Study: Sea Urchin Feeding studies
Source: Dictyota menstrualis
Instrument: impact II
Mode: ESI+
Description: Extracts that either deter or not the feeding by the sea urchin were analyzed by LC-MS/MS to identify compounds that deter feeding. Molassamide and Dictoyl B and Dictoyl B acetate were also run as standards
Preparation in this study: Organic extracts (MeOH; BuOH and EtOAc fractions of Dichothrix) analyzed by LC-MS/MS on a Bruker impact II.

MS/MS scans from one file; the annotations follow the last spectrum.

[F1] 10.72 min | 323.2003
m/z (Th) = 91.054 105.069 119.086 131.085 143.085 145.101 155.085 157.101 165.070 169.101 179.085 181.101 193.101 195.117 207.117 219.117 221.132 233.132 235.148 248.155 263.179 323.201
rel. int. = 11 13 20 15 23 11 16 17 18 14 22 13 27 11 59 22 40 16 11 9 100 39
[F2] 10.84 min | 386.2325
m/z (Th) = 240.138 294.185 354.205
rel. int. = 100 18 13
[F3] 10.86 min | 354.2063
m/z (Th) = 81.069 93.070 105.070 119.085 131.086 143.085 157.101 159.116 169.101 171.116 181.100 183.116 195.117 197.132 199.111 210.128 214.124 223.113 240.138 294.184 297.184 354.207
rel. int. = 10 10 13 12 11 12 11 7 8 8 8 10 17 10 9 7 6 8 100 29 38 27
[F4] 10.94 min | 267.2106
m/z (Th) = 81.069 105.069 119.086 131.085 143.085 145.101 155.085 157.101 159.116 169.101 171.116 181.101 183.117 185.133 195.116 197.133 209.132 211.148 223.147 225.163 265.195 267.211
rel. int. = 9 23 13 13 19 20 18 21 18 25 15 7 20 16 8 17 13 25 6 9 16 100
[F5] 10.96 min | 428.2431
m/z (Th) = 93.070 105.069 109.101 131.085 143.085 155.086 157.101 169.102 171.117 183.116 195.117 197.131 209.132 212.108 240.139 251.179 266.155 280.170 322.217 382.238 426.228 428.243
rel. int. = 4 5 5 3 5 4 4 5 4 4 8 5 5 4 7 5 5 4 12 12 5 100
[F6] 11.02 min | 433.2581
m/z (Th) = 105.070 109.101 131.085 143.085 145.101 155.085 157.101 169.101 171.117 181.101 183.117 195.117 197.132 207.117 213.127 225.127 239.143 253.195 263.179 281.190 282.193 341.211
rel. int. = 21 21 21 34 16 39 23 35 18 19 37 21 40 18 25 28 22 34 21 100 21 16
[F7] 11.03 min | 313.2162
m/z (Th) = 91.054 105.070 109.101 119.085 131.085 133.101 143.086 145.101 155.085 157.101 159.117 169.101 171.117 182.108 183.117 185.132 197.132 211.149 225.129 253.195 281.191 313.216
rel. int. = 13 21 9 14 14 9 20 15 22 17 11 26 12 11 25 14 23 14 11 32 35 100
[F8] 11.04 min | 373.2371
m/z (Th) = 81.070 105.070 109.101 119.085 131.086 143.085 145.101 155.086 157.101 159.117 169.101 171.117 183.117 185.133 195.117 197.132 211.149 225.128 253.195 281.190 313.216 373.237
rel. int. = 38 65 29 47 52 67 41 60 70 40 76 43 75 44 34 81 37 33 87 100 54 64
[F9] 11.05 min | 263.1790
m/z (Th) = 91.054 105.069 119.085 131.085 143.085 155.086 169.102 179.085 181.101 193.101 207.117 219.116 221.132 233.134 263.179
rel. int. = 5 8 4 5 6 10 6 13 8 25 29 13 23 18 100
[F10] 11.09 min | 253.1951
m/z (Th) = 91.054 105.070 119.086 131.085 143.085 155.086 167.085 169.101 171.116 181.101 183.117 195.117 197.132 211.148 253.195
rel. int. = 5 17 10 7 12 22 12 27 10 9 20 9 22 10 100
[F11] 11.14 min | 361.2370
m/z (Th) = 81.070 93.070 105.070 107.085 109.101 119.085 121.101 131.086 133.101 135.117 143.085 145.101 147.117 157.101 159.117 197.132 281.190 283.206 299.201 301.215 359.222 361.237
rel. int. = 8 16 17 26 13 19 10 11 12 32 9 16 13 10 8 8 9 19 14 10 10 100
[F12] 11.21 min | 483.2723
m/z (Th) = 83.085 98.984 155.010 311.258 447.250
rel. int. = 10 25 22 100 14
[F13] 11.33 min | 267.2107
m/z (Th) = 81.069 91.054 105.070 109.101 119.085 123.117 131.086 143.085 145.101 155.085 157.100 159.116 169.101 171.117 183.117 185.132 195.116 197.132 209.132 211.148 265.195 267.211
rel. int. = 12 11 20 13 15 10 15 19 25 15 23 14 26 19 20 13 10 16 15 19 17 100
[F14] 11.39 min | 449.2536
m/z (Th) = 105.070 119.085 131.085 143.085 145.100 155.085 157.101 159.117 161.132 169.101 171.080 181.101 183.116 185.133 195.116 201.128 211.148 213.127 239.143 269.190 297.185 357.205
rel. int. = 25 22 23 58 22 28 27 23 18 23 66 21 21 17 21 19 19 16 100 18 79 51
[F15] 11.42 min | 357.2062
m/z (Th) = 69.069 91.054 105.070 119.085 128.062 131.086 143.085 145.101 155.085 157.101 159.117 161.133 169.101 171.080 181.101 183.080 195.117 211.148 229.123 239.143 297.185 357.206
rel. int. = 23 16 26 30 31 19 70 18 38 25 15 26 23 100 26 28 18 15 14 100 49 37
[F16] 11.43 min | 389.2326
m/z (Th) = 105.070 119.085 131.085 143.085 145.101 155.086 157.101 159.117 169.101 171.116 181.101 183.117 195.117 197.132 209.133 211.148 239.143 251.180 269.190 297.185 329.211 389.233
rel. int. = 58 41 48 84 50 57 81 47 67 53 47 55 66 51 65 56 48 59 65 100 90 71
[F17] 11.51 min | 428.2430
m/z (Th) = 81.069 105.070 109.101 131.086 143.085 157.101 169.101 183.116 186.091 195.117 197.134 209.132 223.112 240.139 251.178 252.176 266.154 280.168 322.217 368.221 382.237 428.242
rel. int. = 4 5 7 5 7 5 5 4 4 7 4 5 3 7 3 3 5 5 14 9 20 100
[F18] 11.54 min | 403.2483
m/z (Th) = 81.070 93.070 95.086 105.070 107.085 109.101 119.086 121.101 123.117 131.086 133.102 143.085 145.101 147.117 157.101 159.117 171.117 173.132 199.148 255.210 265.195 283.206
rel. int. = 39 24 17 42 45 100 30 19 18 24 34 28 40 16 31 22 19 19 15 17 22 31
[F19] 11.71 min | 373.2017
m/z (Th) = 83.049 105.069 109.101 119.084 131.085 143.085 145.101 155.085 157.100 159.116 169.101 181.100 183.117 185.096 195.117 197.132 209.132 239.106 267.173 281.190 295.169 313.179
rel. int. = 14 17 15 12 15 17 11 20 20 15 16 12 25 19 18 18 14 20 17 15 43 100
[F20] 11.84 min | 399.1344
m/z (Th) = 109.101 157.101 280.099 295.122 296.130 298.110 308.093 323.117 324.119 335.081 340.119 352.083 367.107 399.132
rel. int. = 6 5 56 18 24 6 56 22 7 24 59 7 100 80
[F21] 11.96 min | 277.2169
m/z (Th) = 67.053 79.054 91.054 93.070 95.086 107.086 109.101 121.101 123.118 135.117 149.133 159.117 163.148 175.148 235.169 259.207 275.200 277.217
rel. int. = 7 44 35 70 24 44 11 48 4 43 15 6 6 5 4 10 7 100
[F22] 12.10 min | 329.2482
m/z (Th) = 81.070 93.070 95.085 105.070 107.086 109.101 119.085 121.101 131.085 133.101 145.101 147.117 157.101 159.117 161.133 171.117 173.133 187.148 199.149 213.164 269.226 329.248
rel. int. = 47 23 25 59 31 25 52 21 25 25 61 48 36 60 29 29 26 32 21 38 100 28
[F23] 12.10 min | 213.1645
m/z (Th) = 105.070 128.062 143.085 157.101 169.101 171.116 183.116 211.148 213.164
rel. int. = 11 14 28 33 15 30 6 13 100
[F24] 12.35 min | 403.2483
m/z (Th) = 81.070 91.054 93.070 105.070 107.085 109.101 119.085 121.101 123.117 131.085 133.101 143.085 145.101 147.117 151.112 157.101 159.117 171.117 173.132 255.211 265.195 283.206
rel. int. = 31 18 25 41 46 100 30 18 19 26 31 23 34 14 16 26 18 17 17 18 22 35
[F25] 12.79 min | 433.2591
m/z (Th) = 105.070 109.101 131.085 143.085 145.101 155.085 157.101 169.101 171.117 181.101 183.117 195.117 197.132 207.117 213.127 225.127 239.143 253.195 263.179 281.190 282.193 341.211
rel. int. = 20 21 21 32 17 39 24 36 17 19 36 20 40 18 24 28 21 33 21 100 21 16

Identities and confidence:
F1 (323.2003): Ion formula C22H27O2+; adduct and structure open.
Assigned peaks: 91.054 = C7H7+; 105.069 = C8H9+; 119.086 = C9H11+; 143.085 = C11H11+; 155.085 = C12H11+; 165.070 = C13H9+; 179.085 = C14H11+; 181.101 = C14H13+; 193.101 = C15H13+; 195.117 = C15H15+; 207.117 = C16H15+; 219.117 = C17H15+; 221.132 = C17H17+; 233.132 = C18H17+; 235.148 = C18H19+; 263.179 = C20H23+; 323.201 = C22H27O2+ precursor
F2 (386.2325): Ion formula C23H32NO4+; adduct and structure open.
Assigned peaks: 240.138 = C16H18NO+; 294.185 = C20H24NO+; 354.205 = C22H28NO3+
F3 (354.2063): Ion formula C22H28NO3+; adduct and structure open.
Assigned peaks: 81.069 = C6H9+; 93.070 = C7H9+; 105.070 = C8H9+; 119.085 = C9H11+; 143.085 = C11H11+; 181.100 = C14H13+; 195.117 = C15H15+; 197.132 = C15H17+; 199.111 = C14H15O+; 210.128 = C15H16N+; 240.138 = C16H18NO+; 294.184 = C20H24NO+; 297.184 = C20H25O2+; 354.207 = C22H28NO3+ precursor
F4 (267.2106): Ion formula C20H27+; adduct and structure open.
Assigned peaks: 81.069 = C6H9+; 105.069 = C8H9+; 119.086 = C9H11+; 143.085 = C11H11+; 155.085 = C12H11+; 181.101 = C14H13+; 195.116 = C15H15+; 197.133 = C15H17+; 209.132 = C16H17+; 211.148 = C16H19+; 223.147 = C17H19+; 225.163 = C17H21+; 267.211 = C20H27+ precursor
F5 (428.2431): Ion formula C25H34NO5+; adduct and structure open.
Assigned peaks: 93.070 = C7H9+; 105.069 = C8H9+; 109.101 = C8H13+; 143.085 = C11H11+; 155.086 = C12H11+; 195.117 = C15H15+; 197.131 = C15H17+; 209.132 = C16H17+; 251.179 = C19H23+; 266.155 = C18H20NO+; 280.170 = C19H22NO+; 322.217 = C22H28NO+; 382.238 = C24H32NO3+; 428.243 = C25H34NO5+ precursor
F6 (433.2581): Ion formula C25H37O6+; adduct and structure open.
Assigned peaks: 105.070 = C8H9+; 109.101 = C8H13+; 143.085 = C11H11+; 155.085 = C12H11+; 181.101 = C14H13+; 195.117 = C15H15+; 197.132 = C15H17+; 207.117 = C16H15+; 213.127 = C15H17O+; 225.127 = C16H17O+; 239.143 = C17H19O+; 253.195 = C19H25+; 281.190 = C20H25O+; 341.211 = C22H29O3+
F7 (313.2162): Ion formula C21H29O2+; adduct and structure open. Possibly an in-source product of F8.
Assigned peaks: 91.054 = C7H7+; 105.070 = C8H9+; 109.101 = C8H13+; 119.085 = C9H11+; 143.086 = C11H11+; 155.085 = C12H11+; 182.108 = C14H14+•; 197.132 = C15H17+; 253.195 = C19H25+; 281.191 = C20H25O+; 313.216 = C21H29O2+ precursor
F8 (373.2371): Ion formula C23H33O4+; adduct and structure open.
Assigned peaks: 81.070 = C6H9+; 105.070 = C8H9+; 109.101 = C8H13+; 119.085 = C9H11+; 143.085 = C11H11+; 155.086 = C12H11+; 195.117 = C15H15+; 197.132 = C15H17+; 211.149 = C16H19+; 253.195 = C19H25+; 281.190 = C20H25O+; 313.216 = C21H29O2+; 373.237 = C23H33O4+ precursor
F9 (263.1790): Tentative composition C20H23+. This ion alone may not settle the call. May be an in-source fragment of F6.
Assigned peaks: 91.054 = C7H7+; 105.069 = C8H9+; 119.085 = C9H11+; 143.085 = C11H11+; 155.086 = C12H11+; 179.085 = C14H11+; 181.101 = C14H13+; 193.101 = C15H13+; 207.117 = C16H15+; 219.116 = C17H15+; 221.132 = C17H17+; 263.179 = C20H23+ precursor
F10 (253.1951): Ion formula C19H25+; adduct and structure open. Co-elutes with F7, which gives this ion as a fragment: possibly formed in the source.
Assigned peaks: 91.054 = C7H7+; 105.070 = C8H9+; 119.086 = C9H11+; 143.085 = C11H11+; 155.086 = C12H11+; 167.085 = C13H11+; 181.101 = C14H13+; 195.117 = C15H15+; 197.132 = C15H17+; 211.148 = C16H19+; 253.195 = C19H25+ precursor
F11 (361.2370): Ion formula C22H33O4+; adduct and structure open.
Assigned peaks: 81.070 = C6H9+; 93.070 = C7H9+; 105.070 = C8H9+; 107.085 = C8H11+; 109.101 = C8H13+; 119.085 = C9H11+; 135.117 = C10H15+; 143.085 = C11H11+; 197.132 = C15H17+; 281.190 = C20H25O+; 283.206 = C20H27O+; 299.201 = C20H27O2+; 301.215 = C20H29O2+; 361.237 = C22H33O4+ precursor
F12 (483.2723): C22H44O9P+; most likely C22H43O9P as [M+H]+. No structure assigned.
Assigned peaks: 83.085 = C6H11+; 98.984 = H4O4P+; 155.010 = C3H8O5P+; 311.258 = C19H35O3+; 447.250 = C22H40O7P+
F13 (267.2107): Ion formula C20H27+; adduct and structure open.
Assigned peaks: 81.069 = C6H9+; 91.054 = C7H7+; 105.070 = C8H9+; 109.101 = C8H13+; 119.085 = C9H11+; 123.117 = C9H15+; 143.085 = C11H11+; 155.085 = C12H11+; 195.116 = C15H15+; 197.132 = C15H17+; 209.132 = C16H17+; 211.148 = C16H19+; 267.211 = C20H27+ precursor
F14 (449.2536): Ion formula C25H37O7+; adduct and structure open.
Assigned peaks: 105.070 = C8H9+; 119.085 = C9H11+; 143.085 = C11H11+; 155.085 = C12H11+; 161.132 = C12H17+; 171.080 = C12H11O+; 181.101 = C14H13+; 195.116 = C15H15+; 211.148 = C16H19+; 213.127 = C15H17O+; 239.143 = C17H19O+; 269.190 = C19H25O+; 297.185 = C20H25O2+; 357.205 = C22H29O4+
F15 (357.2062): Ion formula C22H29O4+; adduct and structure open. Possibly an in-source product of F14.
Assigned peaks: 69.069 = C5H9+; 91.054 = C7H7+; 105.070 = C8H9+; 119.085 = C9H11+; 128.062 = C10H8+•; 143.085 = C11H11+; 155.085 = C12H11+; 161.133 = C12H17+; 171.080 = C12H11O+; 181.101 = C14H13+; 183.080 = C13H11O+; 195.117 = C15H15+; 211.148 = C16H19+; 229.123 = C15H17O2+; 239.143 = C17H19O+; 297.185 = C20H25O2+; 357.206 = C22H29O4+ precursor
F16 (389.2326): Ion formula C23H33O5+; adduct and structure open.
Assigned peaks: 105.070 = C8H9+; 119.085 = C9H11+; 143.085 = C11H11+; 155.086 = C12H11+; 181.101 = C14H13+; 195.117 = C15H15+; 197.132 = C15H17+; 209.133 = C16H17+; 211.148 = C16H19+; 239.143 = C17H19O+; 251.180 = C19H23+; 269.190 = C19H25O+; 297.185 = C20H25O2+; 329.211 = C21H29O3+; 389.233 = C23H33O5+ precursor
F17 (428.2430): Ion formula C25H34NO5+; adduct and structure open.
Assigned peaks: 81.069 = C6H9+; 105.070 = C8H9+; 109.101 = C8H13+; 143.085 = C11H11+; 186.091 = C12H12NO+; 195.117 = C15H15+; 209.132 = C16H17+; 223.112 = C16H15O+; 240.139 = C16H18NO+; 251.178 = C19H23+; 266.154 = C18H20NO+; 280.168 = C19H22NO+; 322.217 = C22H28NO+; 368.221 = C23H30NO3+; 382.237 = C24H32NO3+; 428.242 = C25H34NO5+ precursor
F18 (403.2483): C24H35O5+; most likely C24H34O5 as [M+H]+. No structure assigned.
Assigned peaks: 81.070 = C6H9+; 93.070 = C7H9+; 95.086 = C7H11+; 105.070 = C8H9+; 107.085 = C8H11+; 109.101 = C8H13+; 119.086 = C9H11+; 123.117 = C9H15+; 143.085 = C11H11+; 173.132 = C13H17+; 199.148 = C15H19+; 255.210 = C19H27+; 265.195 = C20H25+; 283.206 = C20H27O+
F19 (373.2017): Ion formula C22H29O5+; adduct and structure open.
Assigned peaks: 83.049 = C5H7O+; 105.069 = C8H9+; 109.101 = C8H13+; 119.084 = C9H11+; 143.085 = C11H11+; 155.085 = C12H11+; 181.100 = C14H13+; 185.096 = C13H13O+; 195.117 = C15H15+; 197.132 = C15H17+; 209.132 = C16H17+; 239.106 = C16H15O2+; 267.173 = C19H23O+; 281.190 = C20H25O+; 295.169 = C20H23O2+; 313.179 = C20H25O3+
F20 (399.1344): C24H19N2O4+; most likely C24H18N2O4 as [M+H]+. No structure assigned. Class: Indoles and derivatives.
Assigned peaks: 280.099 = C20H12N2+•; 295.122 = C21H15N2+; 296.130 = C21H16N2+•; 308.093 = C21H12N2O+•; 323.117 = C22H15N2O+; 340.119 = C22H16N2O2+•; 367.107 = C23H15N2O3+; 399.132 = C24H19N2O4+ precursor
F21 (277.2169): Ion formula C18H29O2+; adduct and structure open.
Assigned peaks: 67.053 = C5H7+; 79.054 = C6H7+; 91.054 = C7H7+; 93.070 = C7H9+; 95.086 = C7H11+; 107.086 = C8H11+; 109.101 = C8H13+; 135.117 = C10H15+; 149.133 = C11H17+; 163.148 = C12H19+; 175.148 = C13H19+; 235.169 = C15H23O2+; 277.217 = C18H29O2+ precursor
F22 (329.2482): Ion formula C22H33O2+; adduct and structure open.
Assigned peaks: 81.070 = C6H9+; 93.070 = C7H9+; 95.085 = C7H11+; 105.070 = C8H9+; 107.086 = C8H11+; 109.101 = C8H13+; 119.085 = C9H11+; 161.133 = C12H17+; 173.133 = C13H17+; 187.148 = C14H19+; 199.149 = C15H19+; 213.164 = C16H21+; 269.226 = C20H29+; 329.248 = C22H33O2+ precursor
F23 (213.1645): Ion formula C16H21+; adduct and structure open.
Assigned peaks: 105.070 = C8H9+; 128.062 = C10H8+•; 143.085 = C11H11+; 213.164 = C16H21+ precursor
F24 (403.2483): C24H35O5+; most likely C24H34O5 as [M+H]+. No structure assigned.
Assigned peaks: 81.070 = C6H9+; 91.054 = C7H7+; 93.070 = C7H9+; 105.070 = C8H9+; 107.085 = C8H11+; 109.101 = C8H13+; 119.085 = C9H11+; 123.117 = C9H15+; 143.085 = C11H11+; 151.112 = C10H15O+; 173.132 = C13H17+; 255.211 = C19H27+; 265.195 = C20H25+; 283.206 = C20H27O+
F25 (433.2591): Ion formula C25H37O6+; adduct and structure open.
Assigned peaks: 105.070 = C8H9+; 109.101 = C8H13+; 143.085 = C11H11+; 155.085 = C12H11+; 181.101 = C14H13+; 195.117 = C15H15+; 197.132 = C15H17+; 207.117 = C16H15+; 213.127 = C15H17O+; 225.127 = C16H17O+; 239.143 = C17H19O+; 253.195 = C19H25+; 281.190 = C20H25O+; 341.211 = C22H29O3+
